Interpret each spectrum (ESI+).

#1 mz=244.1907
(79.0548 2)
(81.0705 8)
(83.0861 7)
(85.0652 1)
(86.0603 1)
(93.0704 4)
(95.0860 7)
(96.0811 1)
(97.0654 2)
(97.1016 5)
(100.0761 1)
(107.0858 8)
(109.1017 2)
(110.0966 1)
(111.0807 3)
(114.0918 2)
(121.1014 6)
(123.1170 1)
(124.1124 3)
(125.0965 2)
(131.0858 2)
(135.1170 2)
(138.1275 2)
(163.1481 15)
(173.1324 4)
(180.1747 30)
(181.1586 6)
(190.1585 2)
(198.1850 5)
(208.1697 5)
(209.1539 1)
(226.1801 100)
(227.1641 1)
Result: Ion C13H26NO3+, likely [M+H]+ of C13H25NO3; structure open. Likely class: Fatty Acyls. (p = 0.99). RT 502 s.
Candidates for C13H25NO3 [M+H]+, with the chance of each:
- 13-amino-13-oxotridecanoic acid, NC(=O)CCCCCCCCCCCC(=O)O (in silico) 0.21
- other 0.79
Peak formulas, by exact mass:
- 226.1801 C13H24NO2+ (H2O lost)
- 208.1697 C13H22NO+ (2 H2O lost)
- 198.1850 C12H24NO+ (CH2O2 lost)
- 181.1586 C12H21O+ (CH5NO2 lost)
- 180.1747 C12H22N+ (CH2O2 + H2O lost)
- 163.1481 C12H19+ (CH7NO3 lost)
- 121.1014 C9H13+
- 107.0858 C8H11+
- 97.1016 C7H13+
- 95.0860 C7H11+
- 83.0861 C6H11+
- 81.0705 C6H9+

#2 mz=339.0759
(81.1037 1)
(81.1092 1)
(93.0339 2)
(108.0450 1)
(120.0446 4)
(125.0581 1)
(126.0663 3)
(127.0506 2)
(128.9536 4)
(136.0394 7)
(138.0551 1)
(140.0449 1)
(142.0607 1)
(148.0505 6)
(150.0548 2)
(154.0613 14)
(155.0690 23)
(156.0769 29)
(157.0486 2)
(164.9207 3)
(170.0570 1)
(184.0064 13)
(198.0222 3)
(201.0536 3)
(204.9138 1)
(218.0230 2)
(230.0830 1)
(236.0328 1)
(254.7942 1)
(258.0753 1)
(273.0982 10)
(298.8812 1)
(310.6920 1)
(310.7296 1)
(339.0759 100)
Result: Ion C13H15N4O5S+, likely [M+H]+ of C13H14N4O5S; structure open. (p = 0.99). RT 445 s.
Candidates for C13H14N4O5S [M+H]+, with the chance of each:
- COc1cc(NS(=O)(=O)c2ccc(NC=O)cc2)nc(OC)n1 0.49
- COc1cc(OC)nc(NS(=O)(=O)c2ccc(NC=O)cc2)n1 (in silico) 0.06
- other 0.45
Peak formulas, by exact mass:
- 339.0759 C13H15N4O5S+ precursor
- 273.0982 C13H13N4O3+ (H2O2S lost)
- 218.0230 C6H8N3O4S+
- 198.0222 C8H8NO3S+
- 184.0064 C7H6NO3S+
- 156.0769 C6H10N3O2+
- 155.0690 C6H9N3O2+•
- 154.0613 C6H8N3O2+
- 148.0505 C7H6N3O+
- 140.0449 C5H6N3O2+
- 138.0551 C7H8NO2+
- 136.0394 C7H6NO2+
- 127.0506 C5H7N2O2+
- 126.0663 C5H8N3O+
- 120.0446 C7H6NO+
- 108.0450 C6H6NO+
- 93.0339 C6H5O+

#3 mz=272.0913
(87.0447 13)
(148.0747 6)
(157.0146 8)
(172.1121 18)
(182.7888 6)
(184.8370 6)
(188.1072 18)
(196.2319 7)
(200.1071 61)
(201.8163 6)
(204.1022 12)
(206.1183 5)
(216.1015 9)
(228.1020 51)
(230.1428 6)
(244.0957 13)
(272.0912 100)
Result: Composition C15H14NO4+; not identified further. (p = 0.99). RT 471 s.
Peak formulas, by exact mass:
- 272.0912 C15H14NO4+ precursor
- 228.1020 C14H14NO2+ (CO2 lost)
- 216.1015 C13H14NO2+ (C2O2 lost)
- 200.1071 C13H14NO+ (C2O3 lost)
- 188.1072 C12H14NO+ (C3O3 lost)
- 172.1121 C12H14N+ (C3O4 lost)
- 87.0447 C4H7O2+

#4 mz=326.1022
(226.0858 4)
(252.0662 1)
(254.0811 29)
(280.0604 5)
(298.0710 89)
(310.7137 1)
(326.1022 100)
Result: Ion C18H16NO5+, likely [M+H]+ of C18H15NO5; structure open. (p = 0.97). RT 410 s.
Peak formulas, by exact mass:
- 326.1022 C18H16NO5+ precursor
- 298.0710 C16H12NO5+ (C2H4 lost)
- 280.0604 C16H10NO4+ (C2H6O lost)
- 254.0811 C15H12NO3+ (C3H4O2 lost)
- 226.0858 C14H12NO2+

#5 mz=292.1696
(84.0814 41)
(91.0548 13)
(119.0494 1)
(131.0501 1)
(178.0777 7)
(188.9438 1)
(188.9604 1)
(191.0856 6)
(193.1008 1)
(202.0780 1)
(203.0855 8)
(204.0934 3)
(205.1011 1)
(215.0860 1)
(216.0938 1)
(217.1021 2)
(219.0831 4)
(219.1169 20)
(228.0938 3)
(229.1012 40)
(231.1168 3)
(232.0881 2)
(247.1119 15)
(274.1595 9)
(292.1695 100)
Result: Ion C20H22NO+, likely [M+H]+ of C20H21NO; structure open. (p = 0.93). RT 443 s.
Candidates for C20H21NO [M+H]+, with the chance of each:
- CN(C)CCC=C1c2ccccc2C2OC2c2ccccc21 0.24
- CN(C)CCC=C1c2ccccc2CC(=O)c2ccccc21 (in silico) 0.14
- other 0.62
Peak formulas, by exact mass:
- 292.1695 C20H22NO+ precursor
- 274.1595 C20H20N+ (H2O lost)
- 247.1119 C18H15O+ (C2H7N lost)
- 231.1168 C18H15+ (C2H7NO lost)
- 229.1012 C18H13+ (C2H9NO lost)
- 219.1169 C17H15+ (C3H7NO lost)
- 203.0855 C16H11+ (C4H11NO lost)
- 191.0856 C15H11+
- 178.0777 C14H10+•
- 91.0548 C7H7+
- 84.0814 C5H10N+

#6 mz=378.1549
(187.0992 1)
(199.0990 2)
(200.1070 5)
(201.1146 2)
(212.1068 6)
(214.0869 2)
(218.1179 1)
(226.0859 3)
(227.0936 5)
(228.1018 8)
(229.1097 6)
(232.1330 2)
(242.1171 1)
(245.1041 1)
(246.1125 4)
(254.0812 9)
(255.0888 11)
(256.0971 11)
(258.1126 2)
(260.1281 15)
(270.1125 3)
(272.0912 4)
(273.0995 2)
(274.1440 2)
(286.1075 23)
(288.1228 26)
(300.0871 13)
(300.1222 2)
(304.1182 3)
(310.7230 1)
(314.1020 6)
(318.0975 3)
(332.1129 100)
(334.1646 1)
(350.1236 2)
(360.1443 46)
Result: Composition C19H24NO7+; not identified further. (p = 0.99). RT 459 s.
Peak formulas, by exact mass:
- 360.1443 C19H22NO6+ (H2O lost)
- 332.1129 C17H18NO6+ (C2H6O lost)
- 314.1020 C17H16NO5+ (C2H8O2 lost)
- 300.0871 C16H14NO5+ (C3H10O2 lost)
- 288.1228 C16H18NO4+ (C3H6O3 lost)
- 286.1075 C16H16NO4+ (C3H8O3 lost)
- 260.1281 C15H18NO3+
- 256.0971 C15H14NO3+
- 255.0888 C15H13NO3+•
- 246.1125 C14H16NO3+
- 228.1018 C14H14NO2+
- 212.1068 C14H14NO+
- 200.1070 C13H14NO+

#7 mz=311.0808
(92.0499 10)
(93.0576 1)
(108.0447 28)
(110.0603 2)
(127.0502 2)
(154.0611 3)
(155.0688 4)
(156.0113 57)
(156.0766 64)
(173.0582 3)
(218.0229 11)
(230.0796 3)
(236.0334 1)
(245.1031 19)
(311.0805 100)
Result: Putatively Sulfadimethoxine (C12H14N4O4S, [M+H]+): n1c(NS(=O)(=O)c2ccc(N)cc2)cc(OC)nc1OC. RT 474 s.
Peak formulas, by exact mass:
- 311.0805 C12H15N4O4S+ precursor
- 245.1031 C12H13N4O2+ (H2O2S lost)
- 218.0229 C6H8N3O4S+ (*S(=O)(=O)Nc1cc(OC)nc(OC)n1)
- 156.0766 C6H10N3O2+ (*Nc1cc(OC)nc(OC)n1)
- 156.0113 C6H6NO2S+ (*S(=O)(=O)c1ccc(N)cc1)
- 154.0611 C6H8N3O2+ (*Nc1cc(OC)nc(OC)n1)
- 127.0502 C5H7N2O2+
- 110.0603 C6H8NO+
- 108.0447 C6H6NO+
- 92.0499 C6H6N+ (*c1ccc(N)cc1)

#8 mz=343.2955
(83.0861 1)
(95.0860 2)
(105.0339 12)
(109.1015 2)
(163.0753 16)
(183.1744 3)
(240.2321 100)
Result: Composition C19H39N2O3+; not identified further. Likely class: Carboxylic acids and derivatives. (p = 1.00). RT 497 s.
Peak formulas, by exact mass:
- 240.2321 C15H30NO+
- 163.0753 C10H11O2+
- 105.0339 C7H5O+

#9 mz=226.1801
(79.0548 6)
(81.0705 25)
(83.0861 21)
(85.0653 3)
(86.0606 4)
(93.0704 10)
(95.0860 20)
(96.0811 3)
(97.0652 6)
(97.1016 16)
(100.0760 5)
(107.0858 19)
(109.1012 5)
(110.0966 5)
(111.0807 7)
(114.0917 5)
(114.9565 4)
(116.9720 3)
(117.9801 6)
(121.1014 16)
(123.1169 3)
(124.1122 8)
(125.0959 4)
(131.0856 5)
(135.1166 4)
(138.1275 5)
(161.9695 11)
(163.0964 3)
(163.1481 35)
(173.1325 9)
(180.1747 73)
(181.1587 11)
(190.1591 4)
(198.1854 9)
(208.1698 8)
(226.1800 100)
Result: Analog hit: Brassylic acid | O=C(O)CCCCCCCCCCCC(=O)O | [M+H-H2O]+ | delta -0.9840 | +HN -O. (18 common, 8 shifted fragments) Ion formula C13H24NO2+. The formula is firmer than the structure. RT 500 s.
Peak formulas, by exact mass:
- 226.1800 C13H24NO2+ precursor
- 208.1698 C13H22NO+ (H2O lost)
- 190.1591 C13H20N+ (2 H2O lost)
- 181.1587 C12H21O+ (CH3NO lost)
- 180.1747 C12H22N+ (CH2O2 lost)
- 173.1325 C13H17+ (2 H2O + NH3 lost)
- 163.1481 C12H19+ (CH5NO2 lost)
- 138.1275 C9H16N+ (C4H8O2 lost)
- 135.1166 C10H15+ (C3H9NO2 lost)
- 131.0856 C10H11+ (C3H13NO2 lost)
- 125.0959 C8H13O+
- 124.1122 C8H14N+
- 123.1169 C9H15+
- 121.1014 C9H13+
- 114.0917 C6H12NO+
- 111.0807 C7H11O+
- 110.0966 C7H12N+
- 109.1012 C8H13+
- 107.0858 C8H11+
- 100.0760 C5H10NO+
- 97.1016 C7H13+
- 97.0652 C6H9O+
- 96.0811 C6H10N+
- 95.0860 C7H11+
- 93.0704 C7H9+
- 85.0653 C5H9O+
- 83.0861 C6H11+
- 81.0705 C6H9+
- 79.0548 C6H7+

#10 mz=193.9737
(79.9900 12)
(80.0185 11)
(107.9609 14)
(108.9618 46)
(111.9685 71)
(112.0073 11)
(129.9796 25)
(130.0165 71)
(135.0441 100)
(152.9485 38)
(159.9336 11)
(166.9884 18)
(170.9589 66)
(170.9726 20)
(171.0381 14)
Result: Unknown. RT 430 s.

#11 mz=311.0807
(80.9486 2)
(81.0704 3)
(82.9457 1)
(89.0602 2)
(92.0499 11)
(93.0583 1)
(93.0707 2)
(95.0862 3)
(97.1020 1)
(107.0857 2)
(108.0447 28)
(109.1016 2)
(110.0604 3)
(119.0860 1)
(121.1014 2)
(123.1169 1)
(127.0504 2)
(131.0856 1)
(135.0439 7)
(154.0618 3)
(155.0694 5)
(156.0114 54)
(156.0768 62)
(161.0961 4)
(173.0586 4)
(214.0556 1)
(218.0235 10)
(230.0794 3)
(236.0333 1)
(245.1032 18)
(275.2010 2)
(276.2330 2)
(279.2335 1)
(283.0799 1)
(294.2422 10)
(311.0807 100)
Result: Putatively Sulfadimethoxine (C12H14N4O4S, [M+H]+): COc1cc(NS(=O)(=O)c2ccc(N)cc2)nc(OC)n1 Stereochemistry is not determined. Class: Benzenoids > Benzene and substituted derivatives. RT 496 s.
Peak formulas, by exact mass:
- 311.0807 C12H15N4O4S+ precursor
- 245.1032 C12H13N4O2+ (H2O2S lost)
- 218.0235 C6H8N3O4S+ (*S(=O)(=O)Nc1cc(OC)nc(OC)n1)
- 156.0768 C6H10N3O2+ (*Nc1cc(OC)nc(OC)n1)
- 156.0114 C6H6NO2S+ (*S(=O)(=O)c1ccc(N)cc1)
- 154.0618 C6H8N3O2+ (*Nc1cc(OC)nc(OC)n1)
- 127.0504 C5H7N2O2+
- 110.0604 C6H8NO+
- 108.0447 C6H6NO+
- 92.0499 C6H6N+ (*c1ccc(N)cc1)

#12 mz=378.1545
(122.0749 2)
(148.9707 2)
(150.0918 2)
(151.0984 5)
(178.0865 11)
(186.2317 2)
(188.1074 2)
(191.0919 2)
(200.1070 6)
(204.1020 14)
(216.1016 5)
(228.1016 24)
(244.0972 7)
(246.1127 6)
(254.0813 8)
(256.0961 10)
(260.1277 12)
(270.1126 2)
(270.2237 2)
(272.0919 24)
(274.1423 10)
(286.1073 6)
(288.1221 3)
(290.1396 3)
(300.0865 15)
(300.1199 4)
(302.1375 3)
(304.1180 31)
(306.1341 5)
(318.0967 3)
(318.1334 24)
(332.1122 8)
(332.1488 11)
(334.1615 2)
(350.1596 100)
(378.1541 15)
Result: Ion C19H24NO7+, likely [M+H]+ of C19H23NO7; structure open. (p = 0.90). RT 439 s.
Peak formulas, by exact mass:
- 378.1541 C19H24NO7+ precursor
- 350.1596 C18H24NO6+ (CO lost)
- 318.1334 C17H20NO5+ (C2H4O2 lost)
- 306.1341 C16H20NO5+ (C3H4O2 lost)
- 304.1180 C16H18NO5+ (C3H6O2 lost)
- 300.0865 C16H14NO5+ (C3H10O2 lost)
- 286.1073 C16H16NO4+ (C3H8O3 lost)
- 272.0919 C15H14NO4+
- 260.1277 C15H18NO3+
- 246.1127 C14H16NO3+
- 244.0972 C14H14NO3+
- 228.1016 C14H14NO2+
- 216.1016 C13H14NO2+
- 204.1020 C12H14NO2+
- 200.1070 C13H14NO+
- 178.0865 C10H12NO2+

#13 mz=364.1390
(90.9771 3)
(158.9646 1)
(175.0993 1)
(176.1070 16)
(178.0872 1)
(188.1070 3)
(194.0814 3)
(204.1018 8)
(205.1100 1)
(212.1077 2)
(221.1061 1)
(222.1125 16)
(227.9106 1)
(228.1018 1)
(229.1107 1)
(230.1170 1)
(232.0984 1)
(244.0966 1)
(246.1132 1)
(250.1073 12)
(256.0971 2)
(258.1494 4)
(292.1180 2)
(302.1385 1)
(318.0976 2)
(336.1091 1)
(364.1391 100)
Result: Composition C18H22NO7+; not identified further. (p = 0.95). RT 431 s.
Peak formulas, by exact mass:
- 364.1391 C18H22NO7+ precursor
- 336.1091 C16H18NO7+ (C2H4 lost)
- 318.0976 C16H16NO6+ (C2H6O lost)
- 302.1385 C17H20NO4+ (CH2O3 lost)
- 292.1180 C15H18NO5+ (C3H4O2 lost)
- 258.1494 C16H20NO2+
- 256.0971 C15H14NO3+
- 250.1073 C13H16NO4+
- 244.0966 C14H14NO3+
- 228.1018 C14H14NO2+
- 222.1125 C12H16NO3+
- 212.1077 C14H14NO+
- 204.1018 C12H14NO2+
- 194.0814 C10H12NO3+
- 188.1070 C12H14NO+
- 178.0872 C10H12NO2+
- 176.1070 C11H14NO+

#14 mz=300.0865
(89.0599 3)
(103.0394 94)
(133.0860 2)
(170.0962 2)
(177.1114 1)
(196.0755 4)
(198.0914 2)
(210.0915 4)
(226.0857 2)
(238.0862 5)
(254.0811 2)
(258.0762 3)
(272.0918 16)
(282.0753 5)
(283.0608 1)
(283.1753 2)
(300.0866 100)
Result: Composition C16H14NO5+; not identified further. (p = 0.98). RT 438 s.
Peak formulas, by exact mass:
- 300.0866 C16H14NO5+ precursor
- 272.0918 C15H14NO4+ (CO lost)
- 238.0862 C15H12NO2+ (CH2O3 lost)
- 196.0755 C13H10NO+
- 103.0394 C4H7O3+

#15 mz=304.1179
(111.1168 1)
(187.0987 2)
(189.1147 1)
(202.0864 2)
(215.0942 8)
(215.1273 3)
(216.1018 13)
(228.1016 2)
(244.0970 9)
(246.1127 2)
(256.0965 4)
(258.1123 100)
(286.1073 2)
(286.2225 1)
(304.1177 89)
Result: Ion C16H18NO5+, likely [M+H]+ of C16H17NO5; structure open. (p = 0.89). RT 504 s.
Peak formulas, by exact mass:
- 304.1177 C16H18NO5+ precursor
- 258.1123 C15H16NO3+ (CH2O2 lost)
- 256.0965 C15H14NO3+ (CH4O2 lost)
- 244.0970 C14H14NO3+ (C2H4O2 lost)
- 216.1018 C13H14NO2+ (C3H4O3 lost)

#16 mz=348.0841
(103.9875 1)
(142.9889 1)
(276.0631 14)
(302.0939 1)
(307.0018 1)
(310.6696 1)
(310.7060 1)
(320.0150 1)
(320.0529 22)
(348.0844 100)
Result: Ion C18H15NNaO5+, likely [M+Na]+ of C18H15NO5; structure open. This ion alone may not settle the call. (p = 0.90). RT 412 s.
Peak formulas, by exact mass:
- 348.0844 C18H15NNaO5+ precursor
- 320.0529 C16H11NNaO5+ (C2H4 lost)
- 276.0631 C15H11NNaO3+ (C3H4O2 lost)

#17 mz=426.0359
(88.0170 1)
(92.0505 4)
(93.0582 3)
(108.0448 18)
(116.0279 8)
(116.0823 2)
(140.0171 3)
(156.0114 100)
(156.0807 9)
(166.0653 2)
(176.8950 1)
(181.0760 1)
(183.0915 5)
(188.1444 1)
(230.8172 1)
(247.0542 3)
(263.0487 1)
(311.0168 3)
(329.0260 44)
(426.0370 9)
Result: Ion C15H16N5O4S3+, likely [M+H]+ of C15H15N5O4S3; structure open. Likely class: Benzene and substituted derivatives. (p = 1.00). RT 465 s.
Candidates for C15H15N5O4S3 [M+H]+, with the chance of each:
- Cc1nnc(NS(=O)(=O)c2ccc(NS(=O)(=O)c3ccc(N)cc3)cc2)s1 (in silico) 0.22
- other 0.78
Peak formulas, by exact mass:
- 426.0370 C15H16N5O4S3+ precursor
- 329.0260 C10H11N5O4S2+•
- 156.0807 C11H10N+
- 156.0114 C6H6NO2S+
- 116.0279 C3H6N3S+
- 108.0448 C6H6NO+

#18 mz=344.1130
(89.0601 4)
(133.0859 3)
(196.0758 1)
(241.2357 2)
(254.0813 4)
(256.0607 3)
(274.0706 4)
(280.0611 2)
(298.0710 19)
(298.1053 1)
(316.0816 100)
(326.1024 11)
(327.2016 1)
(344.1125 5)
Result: Ion C18H18NO6+, likely [M+H]+ of C18H17NO6; structure open. (p = 0.74). RT 445 s.
Peak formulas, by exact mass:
- 344.1125 C18H18NO6+ precursor
- 326.1024 C18H16NO5+ (H2O lost)
- 316.0816 C16H14NO6+ (C2H4 lost)
- 298.0710 C16H12NO5+ (C2H6O lost)

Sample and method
MS platform: Q Exactive
Study design: Functional metabolomics of solid-phase extracted (PPL) dissolved organic matter from California Current Ecosystem seawater. Native spray mass spectrometry with iron addition is used to detect metal-binding compounds such as siderophores.
Preparation in this study: PPL solid-phase extracts of seawater, native spray infusion with iron addition, Q Exactive mass spectrometer.
Method: native spray with iron addition, Q Exactive
Run type: pooled QC
Study: CCE 2017 Functional Metabolomics (Native Spray - Iron Addition)
MassIVE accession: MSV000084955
